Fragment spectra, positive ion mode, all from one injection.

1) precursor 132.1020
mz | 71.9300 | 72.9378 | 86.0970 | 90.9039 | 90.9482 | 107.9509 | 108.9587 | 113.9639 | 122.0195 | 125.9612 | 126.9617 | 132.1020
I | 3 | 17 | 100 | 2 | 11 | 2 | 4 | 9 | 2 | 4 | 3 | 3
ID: Likely formula C6H13NO2 ([M+H]+, ion C6H14NO2+). Class: Carboxylic acids and derivatives. (p = 0.97). tR 6.9 min.
Assigned peaks: m/z 132.1020 C6H14NO2+ (precursor); m/z 86.0970 C5H12N+ (CH2O2 lost)
Structure candidates for C6H13NO2 [M+H]+, most likely first: Leucine, CC(C)CC(N)C(=O)O (0.33); Isoleucine, CCC(C)C(N)C(=O)O (0.06); other (0.61)

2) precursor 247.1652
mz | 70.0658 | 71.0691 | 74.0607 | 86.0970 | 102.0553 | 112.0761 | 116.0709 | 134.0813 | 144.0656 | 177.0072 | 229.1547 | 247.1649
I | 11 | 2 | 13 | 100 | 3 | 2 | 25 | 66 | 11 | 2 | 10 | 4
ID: Likely formula C11H22N2O4 ([M+H]+, ion C11H23N2O4+). Class: Carboxylic acids and derivatives. (p = 0.99). tR 6.6 min.
Assigned peaks: m/z 247.1649 C11H23N2O4+ (precursor); m/z 229.1547 C11H21N2O3+ (H2O lost); m/z 144.0656 C6H10NO3+; m/z 134.0813 C5H12NO3+; m/z 116.0709 C5H10NO2+; m/z 86.0970 C5H12N+; m/z 74.0607 C3H8NO+; m/z 70.0658 C4H8N+
Structure candidates for C11H22N2O4 [M+H]+, most likely first: CCC(C)C(N)C(=O)NC(C(=O)OC)C(C)O (in silico) (0.10); other (0.90)

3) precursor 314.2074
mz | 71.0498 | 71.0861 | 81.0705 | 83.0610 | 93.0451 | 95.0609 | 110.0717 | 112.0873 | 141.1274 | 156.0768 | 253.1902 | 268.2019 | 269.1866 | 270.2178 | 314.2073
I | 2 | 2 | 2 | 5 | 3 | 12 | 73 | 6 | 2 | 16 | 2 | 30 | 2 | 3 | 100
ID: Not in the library, but it fragments like a known compound (CCCCCC(CC)NC(Cc1cnc[nH]1)C(=O)O) offset by +46.0055 = +CH2O2. Ion C15H28N3O4+, neutral C15H27N3O4. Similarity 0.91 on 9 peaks. tR 6.8 min.
Assigned peaks: m/z 314.2073 C15H28N3O4+ (precursor); m/z 270.2178 C14H28N3O2+ (CO2 lost); m/z 268.2019 C14H26N3O2+ (CH2O2 lost); m/z 156.0768 C6H10N3O2+; m/z 112.0873 C5H10N3+; m/z 110.0717 C5H8N3+; m/z 95.0609 C5H7N2+; m/z 93.0451 C5H5N2+; m/z 83.0610 C4H7N2+; m/z 71.0861 C5H11+

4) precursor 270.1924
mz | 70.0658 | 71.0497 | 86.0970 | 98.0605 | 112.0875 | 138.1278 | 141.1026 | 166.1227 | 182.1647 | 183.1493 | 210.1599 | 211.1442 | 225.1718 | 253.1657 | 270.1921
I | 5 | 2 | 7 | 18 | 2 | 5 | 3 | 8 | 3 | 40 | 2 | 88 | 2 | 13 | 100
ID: Likely formula C12H23N5O2 ([M+H]+, ion C12H24N5O2+). Class: Carboxylic acids and derivatives. (p = 1.00). tR 6.9 min.
Assigned peaks: m/z 270.1921 C12H24N5O2+ (precursor); m/z 253.1657 C12H21N4O2+ (NH3 lost); m/z 211.1442 C11H19N2O2+ (CH5N3 lost); m/z 183.1493 C10H19N2O+ (C2H5N3O lost); m/z 166.1227 C10H16NO+; m/z 138.1278 C9H16N+; m/z 98.0605 C5H8NO+; m/z 86.0970 C5H12N+; m/z 70.0658 C4H8N+
Structure candidates for C12H23N5O2 [M+H]+, most likely first: cyclo(L-Leu-Arg), CC(C)CC1NC(=O)C(CCCNC(=N)N)NC1=O (0.44); CCC(C)C1NC(=O)C(CCCNC(=N)N)NC1=O (in silico) (0.07); other (0.49)

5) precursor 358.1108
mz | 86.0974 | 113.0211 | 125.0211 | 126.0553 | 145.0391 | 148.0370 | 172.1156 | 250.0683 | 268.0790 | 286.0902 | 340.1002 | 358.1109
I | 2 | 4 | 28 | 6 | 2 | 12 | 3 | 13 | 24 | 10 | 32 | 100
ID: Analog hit: N-Acetylmuramic Acid | CC(O)=NC1C(O)OC(CO)C(O)C1OC(C)C(=O)O | [M+Na]+ | delta +42.0106 | +C2H2O. That gives C13H21NO9 ([M+Na]+). Treat the relationship as a lead only. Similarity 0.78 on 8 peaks. tR 6.7 min.
Assigned peaks: m/z 358.1109 C13H21NNaO9+ (precursor); m/z 340.1002 C13H19NNaO8+ (H2O lost); m/z 286.0902 C10H17NNaO7+ (C3H4O2 lost); m/z 268.0790 C10H15NNaO6+ (C3H6O3 lost); m/z 250.0683 C10H13NNaO5+; m/z 148.0370 C6H7NNaO2+; m/z 126.0553 C6H8NO2+; m/z 125.0211 C4H6NaO3+; m/z 113.0211 C3H6NaO3+

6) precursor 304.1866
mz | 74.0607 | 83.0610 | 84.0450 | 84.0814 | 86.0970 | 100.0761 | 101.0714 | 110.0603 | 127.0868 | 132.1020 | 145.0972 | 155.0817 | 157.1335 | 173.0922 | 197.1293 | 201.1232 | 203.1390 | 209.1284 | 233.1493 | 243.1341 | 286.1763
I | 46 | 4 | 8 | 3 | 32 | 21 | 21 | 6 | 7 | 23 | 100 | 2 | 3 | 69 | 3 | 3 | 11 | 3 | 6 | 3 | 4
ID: Likely formula C13H25N3O5 ([M+H]+, ion C13H26N3O5+). Class: Polypeptides. (p = 1.00). tR 6.9 min.
Assigned peaks: m/z 233.1493 C10H21N2O4+ (C3H5NO lost); m/z 203.1390 C9H19N2O3+; m/z 173.0922 C7H13N2O3+; m/z 145.0972 C6H13N2O2+; m/z 132.1020 C6H14NO2+; m/z 127.0868 C6H11N2O+; m/z 110.0603 C6H8NO+; m/z 101.0714 C4H9N2O+; m/z 100.0761 C5H10NO+; m/z 86.0970 C5H12N+; m/z 84.0450 C4H6NO+; m/z 83.0610 C4H7N2+; m/z 74.0607 C3H8NO+
Structure candidates for C13H25N3O5 [M+H]+, most likely first: Ala-Thr-Leu, CC(C)CC(NC(=O)C(NC(=O)C(C)N)C(C)O)C(=O)O (0.11); Thr-Ala-Leu, CC(C)CC(NC(=O)C(C)NC(=O)C(N)C(C)O)C(=O)O (0.06); Ala-Thr-Ile, CCC(C)C(NC(=O)C(NC(=O)C(C)N)C(C)O)C(=O)O (0.04); other (0.79)

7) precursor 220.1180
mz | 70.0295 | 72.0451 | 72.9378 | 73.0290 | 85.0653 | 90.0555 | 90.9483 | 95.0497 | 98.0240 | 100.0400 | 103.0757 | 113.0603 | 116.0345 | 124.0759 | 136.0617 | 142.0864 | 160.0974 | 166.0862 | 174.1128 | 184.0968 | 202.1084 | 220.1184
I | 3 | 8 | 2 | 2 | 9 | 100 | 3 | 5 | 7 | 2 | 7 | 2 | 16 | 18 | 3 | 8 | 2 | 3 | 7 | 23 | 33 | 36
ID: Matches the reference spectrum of pantothenic acid. Formula C9H17NO5, ion [M+H]+, structure CC(C)(CO)C(O)C(=O)NCCC(=O)O. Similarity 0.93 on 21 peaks. tR 6.5 min.
Assigned peaks: m/z 220.1184 C9H18NO5+ (precursor); m/z 202.1084 C9H16NO4+ (H2O lost); m/z 184.0968 C9H14NO3+ (2 H2O lost); m/z 174.1128 C8H16NO3+ (CH2O2 lost); m/z 166.0862 C9H12NO2+ (3 H2O lost); m/z 160.0974 C7H14NO3+ (C2H4O2 lost); m/z 142.0864 C7H12NO2+ (C2H6O3 lost); m/z 124.0759 C7H10NO+ (C2H8O4 lost); m/z 116.0345 C4H6NO3+; m/z 113.0603 C6H9O2+; m/z 103.0757 C5H11O2+; m/z 100.0400 C4H6NO2+; m/z 98.0240 C4H4NO2+; m/z 95.0497 C6H7O+; m/z 90.0555 C3H8NO2+; m/z 85.0653 C5H9O+; m/z 73.0290 C3H5O2+; m/z 72.0451 C3H6NO+; m/z 70.0295 C3H4NO+

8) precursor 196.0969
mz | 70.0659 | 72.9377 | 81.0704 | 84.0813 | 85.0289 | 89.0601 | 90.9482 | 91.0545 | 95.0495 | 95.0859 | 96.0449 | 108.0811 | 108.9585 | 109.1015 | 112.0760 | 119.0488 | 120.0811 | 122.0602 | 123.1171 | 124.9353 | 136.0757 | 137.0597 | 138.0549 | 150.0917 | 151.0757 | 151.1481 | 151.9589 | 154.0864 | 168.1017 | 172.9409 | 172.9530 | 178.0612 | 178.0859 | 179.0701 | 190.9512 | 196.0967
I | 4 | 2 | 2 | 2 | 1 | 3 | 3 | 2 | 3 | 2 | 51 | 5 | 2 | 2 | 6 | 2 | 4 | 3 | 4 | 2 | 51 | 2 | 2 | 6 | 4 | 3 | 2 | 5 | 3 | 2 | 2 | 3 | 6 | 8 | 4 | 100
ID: Likely formula C10H13NO3 ([M+H]+, ion C10H14NO3+). (p = 0.76). tR 6.5 min.
Assigned peaks: m/z 196.0967 C10H14NO3+ (precursor); m/z 179.0701 C10H11O3+ (NH3 lost); m/z 178.0859 C10H12NO2+ (H2O lost); m/z 168.1017 C9H14NO2+ (CO lost); m/z 154.0864 C8H12NO2+ (C2H2O lost); m/z 151.0757 C9H11O2+ (CH3NO lost); m/z 150.0917 C9H12NO+ (CH2O2 lost); m/z 136.0757 C8H10NO+ (C2H4O2 lost); m/z 122.0602 C7H8NO+ (C3H6O2 lost); m/z 120.0811 C8H10N+ (C2H4O3 lost); m/z 112.0760 C6H10NO+ (C4H4O2 lost); m/z 109.1015 C8H13+ (C2HNO3 lost); m/z 108.0811 C7H10N+ (C3H4O3 lost); m/z 96.0449 C5H6NO+; m/z 95.0495 C6H7O+; m/z 91.0545 C7H7+; m/z 89.0601 C4H9O2+; m/z 84.0813 C5H10N+; m/z 81.0704 C6H9+; m/z 70.0659 C4H8N+

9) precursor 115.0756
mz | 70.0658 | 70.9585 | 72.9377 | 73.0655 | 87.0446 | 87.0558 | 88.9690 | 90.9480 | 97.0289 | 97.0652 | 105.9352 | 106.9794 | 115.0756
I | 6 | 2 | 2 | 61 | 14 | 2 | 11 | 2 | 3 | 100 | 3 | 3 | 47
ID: Likely formula C6H10O2 ([M+H]+, ion C6H11O2+). Class: Lactones. (p = 0.98). tR 6.7 min.
Assigned peaks: m/z 115.0756 C6H11O2+ (precursor); m/z 97.0652 C6H9O+ (H2O lost); m/z 87.0446 C4H7O2+ (C2H4 lost); m/z 73.0655 C4H9O+ (C2H2O lost)
Structure candidates for C6H10O2 [M+H]+, most likely first: 5-Hexanolide, CC1CCCC(=O)O1 (0.18); 3-hexenoic acid, CCC=CCC(=O)O (0.08); Hexane-2,5-dione, CC(=O)CCC(C)=O (0.04); 4-ethyl-4-methyloxetan-2-one, CCC1(C)CC(=O)O1 (0.03); Gamma-Caprolactone, CCC1CCC(=O)O1 (0.03); other (0.64)

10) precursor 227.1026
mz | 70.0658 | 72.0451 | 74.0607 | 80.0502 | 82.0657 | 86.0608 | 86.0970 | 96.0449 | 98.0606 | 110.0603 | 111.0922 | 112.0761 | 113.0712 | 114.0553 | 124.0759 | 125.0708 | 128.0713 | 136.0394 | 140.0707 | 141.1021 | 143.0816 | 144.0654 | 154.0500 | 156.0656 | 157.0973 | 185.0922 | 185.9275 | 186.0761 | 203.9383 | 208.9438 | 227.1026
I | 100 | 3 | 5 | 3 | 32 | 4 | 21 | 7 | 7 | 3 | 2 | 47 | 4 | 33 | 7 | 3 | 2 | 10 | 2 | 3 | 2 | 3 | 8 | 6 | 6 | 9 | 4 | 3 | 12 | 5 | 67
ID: Ion formula C10H15N2O4+; adduct and structure open. Class: Carboxylic acids and derivatives. (p = 0.99). tR 6.5 min.
Assigned peaks: m/z 227.1026 C10H15N2O4+ (precursor); m/z 185.0922 C8H13N2O3+ (C2H2O lost); m/z 157.0973 C7H13N2O2+ (C3H2O2 lost); m/z 156.0656 C7H10NO3+ (C3H5NO lost); m/z 154.0500 C7H8NO3+ (C3H7NO lost); m/z 136.0394 C7H6NO2+ (C3H9NO2 lost); m/z 124.0759 C7H10NO+; m/z 114.0553 C5H8NO2+; m/z 113.0712 C5H9N2O+; m/z 112.0761 C6H10NO+; m/z 98.0606 C5H8NO+; m/z 96.0449 C5H6NO+; m/z 86.0970 C5H12N+; m/z 82.0657 C5H8N+; m/z 74.0607 C3H8NO+; m/z 70.0658 C4H8N+

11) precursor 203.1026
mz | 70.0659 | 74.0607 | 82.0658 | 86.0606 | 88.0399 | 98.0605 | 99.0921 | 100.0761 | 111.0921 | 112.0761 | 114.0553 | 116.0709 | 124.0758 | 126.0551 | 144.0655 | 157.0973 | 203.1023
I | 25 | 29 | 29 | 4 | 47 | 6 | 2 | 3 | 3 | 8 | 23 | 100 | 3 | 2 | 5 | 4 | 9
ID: Ion formula C8H15N2O4+; adduct and structure open. (p = 0.98). tR 6.5 min.
Assigned peaks: m/z 203.1023 C8H15N2O4+ (precursor); m/z 144.0655 C6H10NO3+ (C2H5NO lost); m/z 116.0709 C5H10NO2+ (C3H5NO2 lost); m/z 114.0553 C5H8NO2+ (C3H7NO2 lost); m/z 112.0761 C6H10NO+ (C2H5NO3 lost); m/z 98.0605 C5H8NO+; m/z 88.0399 C3H6NO2+; m/z 86.0606 C4H8NO+; m/z 82.0658 C5H8N+; m/z 74.0607 C3H8NO+; m/z 70.0659 C4H8N+

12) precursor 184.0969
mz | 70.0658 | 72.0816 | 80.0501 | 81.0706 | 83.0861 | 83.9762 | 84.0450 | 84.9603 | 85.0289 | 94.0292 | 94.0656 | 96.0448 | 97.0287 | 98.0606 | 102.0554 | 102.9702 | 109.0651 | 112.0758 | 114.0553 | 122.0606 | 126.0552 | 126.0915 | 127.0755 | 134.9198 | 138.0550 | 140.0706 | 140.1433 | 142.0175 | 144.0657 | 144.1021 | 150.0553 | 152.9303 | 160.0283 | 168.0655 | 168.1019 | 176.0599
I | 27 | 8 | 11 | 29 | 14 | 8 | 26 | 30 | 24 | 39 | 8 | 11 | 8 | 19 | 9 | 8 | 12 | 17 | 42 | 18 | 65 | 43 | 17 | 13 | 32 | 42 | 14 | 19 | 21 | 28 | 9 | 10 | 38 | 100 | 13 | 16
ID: Ion formula C9H14NO3+; adduct and structure open. (p = 0.99). tR 6.7 min.
Assigned peaks: m/z 168.0655 C8H10NO3+ (CH4 lost); m/z 150.0553 C8H8NO2+ (CH6O lost); m/z 144.0657 C6H10NO3+ (C3H4 lost); m/z 140.0706 C7H10NO2+ (C2H4O lost); m/z 138.0550 C7H8NO2+ (C2H6O lost); m/z 127.0755 C7H11O2+ (C2H3NO lost); m/z 126.0915 C7H12NO+ (C2H2O2 lost); m/z 126.0552 C6H8NO2+ (C3H6O lost); m/z 122.0606 C7H8NO+ (C2H6O2 lost); m/z 114.0553 C5H8NO2+ (C4H6O lost); m/z 112.0758 C6H10NO+ (C3H4O2 lost); m/z 109.0651 C7H9O+ (C2H5NO2 lost); m/z 102.0554 C4H8NO2+ (C5H6O lost); m/z 98.0606 C5H8NO+ (C4H6O2 lost); m/z 97.0287 C5H5O2+ (C4H9NO lost); m/z 96.0448 C5H6NO+ (C4H8O2 lost); m/z 94.0656 C6H8N+ (C3H6O3 lost); m/z 94.0292 C5H4NO+ (C4H10O2 lost); m/z 85.0289 C4H5O2+ (C5H9NO lost); m/z 84.0450 C4H6NO+; m/z 83.0861 C6H11+; m/z 81.0706 C6H9+; m/z 80.0501 C5H6N+; m/z 72.0816 C4H10N+; m/z 70.0658 C4H8N+

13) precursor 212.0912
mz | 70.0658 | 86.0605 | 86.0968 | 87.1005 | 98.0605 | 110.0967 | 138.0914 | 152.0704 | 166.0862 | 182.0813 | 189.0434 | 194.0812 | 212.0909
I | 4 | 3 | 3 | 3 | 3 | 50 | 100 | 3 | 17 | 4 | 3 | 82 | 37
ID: Likely formula C10H13NO4 ([M+H]+, ion C10H14NO4+). (p = 0.87). tR 6.8 min.
Assigned peaks: m/z 212.0909 C10H14NO4+ (precursor); m/z 194.0812 C10H12NO3+ (H2O lost); m/z 166.0862 C9H12NO2+ (CH2O2 lost); m/z 138.0914 C8H12NO+ (C2H2O3 lost); m/z 110.0967 C7H12N+; m/z 70.0658 C4H8N+

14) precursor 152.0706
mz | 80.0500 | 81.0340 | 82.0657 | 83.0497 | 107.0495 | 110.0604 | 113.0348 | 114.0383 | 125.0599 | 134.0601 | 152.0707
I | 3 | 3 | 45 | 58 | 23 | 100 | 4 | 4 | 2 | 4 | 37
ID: Ion formula C8H10NO2+; adduct and structure open. (p = 1.00). tR 6.7 min.
Assigned peaks: m/z 152.0707 C8H10NO2+ (precursor); m/z 110.0604 C6H8NO+ (C2H2O lost); m/z 107.0495 C7H7O+ (CH3NO lost); m/z 83.0497 C5H7O+ (C3H3NO lost); m/z 82.0657 C5H8N+ (C3H2O2 lost)

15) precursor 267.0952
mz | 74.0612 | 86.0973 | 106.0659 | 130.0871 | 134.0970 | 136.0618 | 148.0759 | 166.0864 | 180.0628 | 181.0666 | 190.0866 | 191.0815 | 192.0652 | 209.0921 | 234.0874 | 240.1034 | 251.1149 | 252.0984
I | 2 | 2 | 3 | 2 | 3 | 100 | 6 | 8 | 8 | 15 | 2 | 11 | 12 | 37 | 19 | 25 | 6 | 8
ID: Likely formula C10H16N2O5 ([M+Na]+, ion C10H16N2NaO5+). Class: Carboxylic acids and derivatives. Another ion of the same compound would help confirm this. (p = 0.91). tR 6.9 min.
Assigned peaks: m/z 209.0921 C10H13N2O3+ (H3NaO2 lost); m/z 192.0652 C10H10NO3+ (H6NNaO2 lost); m/z 191.0815 C10H11N2O2+ (H5NaO3 lost); m/z 180.0628 C7H11NNaO3+ (C3H5NO2 lost); m/z 166.0864 C9H12NO2+; m/z 148.0759 C9H10NO+

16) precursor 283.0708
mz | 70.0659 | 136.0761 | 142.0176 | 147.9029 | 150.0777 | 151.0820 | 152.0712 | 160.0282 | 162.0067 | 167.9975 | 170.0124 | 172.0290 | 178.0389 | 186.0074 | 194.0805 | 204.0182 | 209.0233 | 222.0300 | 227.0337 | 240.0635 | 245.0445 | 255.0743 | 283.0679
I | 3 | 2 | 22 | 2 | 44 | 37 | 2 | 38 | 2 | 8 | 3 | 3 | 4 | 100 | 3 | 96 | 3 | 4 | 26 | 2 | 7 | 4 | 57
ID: Unassigned. tR 6.6 min.

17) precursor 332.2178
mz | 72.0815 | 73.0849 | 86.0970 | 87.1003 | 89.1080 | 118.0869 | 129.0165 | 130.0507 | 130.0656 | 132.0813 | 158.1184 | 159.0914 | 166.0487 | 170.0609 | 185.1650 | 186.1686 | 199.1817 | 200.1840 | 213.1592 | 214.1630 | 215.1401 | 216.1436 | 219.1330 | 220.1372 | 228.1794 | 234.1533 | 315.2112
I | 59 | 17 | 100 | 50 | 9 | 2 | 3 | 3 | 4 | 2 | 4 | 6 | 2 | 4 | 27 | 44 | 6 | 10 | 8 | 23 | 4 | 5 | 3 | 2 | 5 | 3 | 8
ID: Likely formula C15H29N3O5 ([M+H]+, ion C15H30N3O5+). (p = 0.99). tR 6.5 min.
Assigned peaks: m/z 213.1592 C11H21N2O2+; m/z 199.1817 C11H23N2O+; m/z 185.1650 C10H21N2O+; m/z 170.0609 C11H8NO+; m/z 159.0914 C10H11N2+; m/z 89.1080 C4H13N2+; m/z 86.0970 C5H12N+; m/z 72.0815 C4H10N+

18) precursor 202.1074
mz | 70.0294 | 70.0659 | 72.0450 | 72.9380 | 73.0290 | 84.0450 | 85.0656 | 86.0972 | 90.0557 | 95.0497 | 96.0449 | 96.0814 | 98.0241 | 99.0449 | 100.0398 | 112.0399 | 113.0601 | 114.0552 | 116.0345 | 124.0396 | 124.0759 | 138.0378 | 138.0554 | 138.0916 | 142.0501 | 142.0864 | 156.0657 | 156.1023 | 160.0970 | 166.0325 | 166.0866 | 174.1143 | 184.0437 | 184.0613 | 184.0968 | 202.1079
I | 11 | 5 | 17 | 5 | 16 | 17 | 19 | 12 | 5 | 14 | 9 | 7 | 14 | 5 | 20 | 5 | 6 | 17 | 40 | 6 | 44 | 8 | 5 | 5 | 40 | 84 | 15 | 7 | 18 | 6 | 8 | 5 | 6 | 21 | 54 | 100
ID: Ion formula C9H16NO4+; adduct and structure open. (p = 1.00). tR 6.6 min.
Assigned peaks: m/z 202.1079 C9H16NO4+ (precursor); m/z 184.0968 C9H14NO3+ (H2O lost); m/z 166.0866 C9H12NO2+ (2 H2O lost); m/z 160.0970 C7H14NO3+ (C2H2O lost); m/z 156.1023 C8H14NO2+ (CH2O2 lost); m/z 156.0657 C7H10NO3+ (C2H6O lost); m/z 142.0864 C7H12NO2+ (C2H4O2 lost); m/z 142.0501 C6H8NO3+ (C3H8O lost); m/z 138.0916 C8H12NO+ (CH2O2 + H2O lost); m/z 138.0554 C7H8NO2+ (C2H8O2 lost); m/z 124.0759 C7H10NO+ (C2H6O3 lost); m/z 124.0396 C6H6NO2+ (C3H10O2 lost); m/z 116.0345 C4H6NO3+ (C5H10O lost); m/z 114.0552 C5H8NO2+ (C4H8O2 lost); m/z 113.0601 C6H9O2+ (C3H7NO2 lost); m/z 112.0399 C5H6NO2+ (C4H10O2 lost); m/z 100.0398 C4H6NO2+; m/z 99.0449 C5H7O2+; m/z 98.0241 C4H4NO2+; m/z 96.0814 C6H10N+; m/z 96.0449 C5H6NO+; m/z 95.0497 C6H7O+; m/z 90.0557 C3H8NO2+; m/z 86.0972 C5H12N+; m/z 85.0656 C5H9O+; m/z 84.0450 C4H6NO+; m/z 73.0290 C3H5O2+; m/z 72.0450 C3H6NO+; m/z 70.0659 C4H8N+; m/z 70.0294 C3H4NO+

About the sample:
Organism: Streptomyces sp. 11-1-2
Mass spectrometer: Q Exactive
Run details: strain: 11-1-2; time: 14 days; medium: yeast extract-malt extract-starch agar; material: agar culture ethyl acetate extract; genotype: wild type
Project: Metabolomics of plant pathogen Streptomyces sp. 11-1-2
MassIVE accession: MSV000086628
